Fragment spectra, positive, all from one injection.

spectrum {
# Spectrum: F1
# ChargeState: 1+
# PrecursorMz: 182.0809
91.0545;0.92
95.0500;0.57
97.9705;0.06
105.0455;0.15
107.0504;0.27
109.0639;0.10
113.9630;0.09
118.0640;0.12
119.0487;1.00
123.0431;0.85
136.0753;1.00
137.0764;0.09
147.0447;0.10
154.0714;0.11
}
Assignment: Tyrosine, C9H11NO3, [M+H]+, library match (level 2). SMILES NC(Cc1ccc(O)cc1)C(=O)O. Class: Organic acids and derivatives > Carboxylic acids and derivatives. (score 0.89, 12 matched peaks). Eluted at 0.4 min.
Assigned peaks: 91.0545 C7H7+ benzyl/tropylium; 95.0500 C6H7O+ (piece *c1ccc(O)cc1); 109.0639 C7H9O+ (piece *Cc1ccc(O)cc1); 119.0487 C8H7O+ (CH5NO2 lost); 123.0431 C7H7O2+ (C2H5NO lost); 136.0753 C8H10NO+ tyrosine immonium; 147.0447 C9H7O2+ (H2O + NH3 lost)

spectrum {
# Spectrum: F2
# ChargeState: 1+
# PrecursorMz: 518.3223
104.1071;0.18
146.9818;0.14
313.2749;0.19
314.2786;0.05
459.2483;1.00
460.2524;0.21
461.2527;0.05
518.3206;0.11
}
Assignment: Tentative: LPC 16:0 (C24H50NO7P, [M+Na]+). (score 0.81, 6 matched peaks). Eluted at 6.5 min.
Assigned peaks: 104.1071 C5H14NO+; 146.9818 C2H5NaO4P+; 313.2749 C19H37O3+; 459.2483 C21H41NaO7P+ (C3H9N lost); 518.3206 precursor

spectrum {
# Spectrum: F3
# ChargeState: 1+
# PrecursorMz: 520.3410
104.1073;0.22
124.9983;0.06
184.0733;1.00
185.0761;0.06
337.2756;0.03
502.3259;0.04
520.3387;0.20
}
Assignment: Level 3: LPC 18:2 | C26H50NO7P | [M+H]+. The chain is known only by its carbons and double bonds. Eluted at 6.3 min.
Assigned peaks: 104.1073 C5H14NO+; 184.0733 C5H15NO4P+; 520.3387 precursor

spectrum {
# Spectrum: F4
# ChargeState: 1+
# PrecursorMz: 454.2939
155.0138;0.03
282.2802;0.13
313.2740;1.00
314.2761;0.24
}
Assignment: [M+H]+ of LPE 16:0, C21H44NO7P (rule-based lipid annotation). Eluted at 6.5 min.
Assigned peaks: 313.2740 C19H37O3+ (C2H8NO4P lost)

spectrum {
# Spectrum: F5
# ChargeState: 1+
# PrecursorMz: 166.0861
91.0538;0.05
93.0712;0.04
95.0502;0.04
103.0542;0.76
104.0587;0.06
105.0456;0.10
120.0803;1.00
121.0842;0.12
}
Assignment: C9H11NO2, seen as [M+H]+. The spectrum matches Phenylalanine, NC(Cc1ccccc1)C(=O)O (MSI level 2). (Organic acids and derivatives > Carboxylic acids and derivatives). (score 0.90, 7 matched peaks). Eluted at 0.5 min.
Assigned peaks: 91.0538 C7H7+ benzyl/tropylium; 103.0542 C8H7+ (CH5NO2 lost); 120.0803 C8H10N+ phenylalanine immonium

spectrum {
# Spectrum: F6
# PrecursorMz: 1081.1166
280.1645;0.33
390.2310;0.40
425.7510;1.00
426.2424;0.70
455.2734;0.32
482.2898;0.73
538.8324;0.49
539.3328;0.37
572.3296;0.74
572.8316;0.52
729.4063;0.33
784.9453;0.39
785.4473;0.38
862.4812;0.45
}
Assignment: Not annotated. Eluted at 4.4 min.

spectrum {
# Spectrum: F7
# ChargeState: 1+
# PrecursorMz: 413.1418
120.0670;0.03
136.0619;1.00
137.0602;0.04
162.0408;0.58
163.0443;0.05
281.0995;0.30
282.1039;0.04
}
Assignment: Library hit: N6-Threonylcarbamoyladenosine; C15H20N6O8; [M+H]+; n1(C2OC(CO)C(O)C2O)cnc2c(NC(=O)NC(C(=O)O)C(C)O)ncnc21. (Nucleosides, nucleotides, and analogues > Purine nucleosides). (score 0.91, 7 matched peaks). Eluted at 2.3 min.
Assigned peaks: 136.0619 C5H6N5+ protonated adenine; 137.0602 C8H9O2+; 162.0408 C6H4N5O+; 281.0995 C10H13N6O4+ (piece *n1cnc2c(NC(=O)NC(C(=O)O)C(C)O)ncnc21)

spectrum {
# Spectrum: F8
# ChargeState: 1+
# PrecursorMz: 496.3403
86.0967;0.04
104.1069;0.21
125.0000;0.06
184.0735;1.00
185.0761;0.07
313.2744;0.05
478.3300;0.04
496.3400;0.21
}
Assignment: Lipid: LPC 16:0 (C24H50NO7P, [M+H]+). Eluted at 6.5 min.
Assigned peaks: 104.1069 C5H14NO+; 125.0000 C2H6O4P+; 184.0735 C5H15NO4P+; 313.2744 C19H37O3+ (C5H14NO4P lost); 496.3400 precursor

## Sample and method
Species: Homo sapiens
Instrument: maXis
Study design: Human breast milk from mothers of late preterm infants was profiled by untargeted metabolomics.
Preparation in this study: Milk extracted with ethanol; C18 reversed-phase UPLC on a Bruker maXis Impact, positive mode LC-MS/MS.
Run details: extract: ethanol; clinical group: healthy; material: breast milk; method: C18 RP-UPLC, positive mode, Bruker maXis Impact
Tags: SEED, untargeted metabolomics, human breast milk
Repository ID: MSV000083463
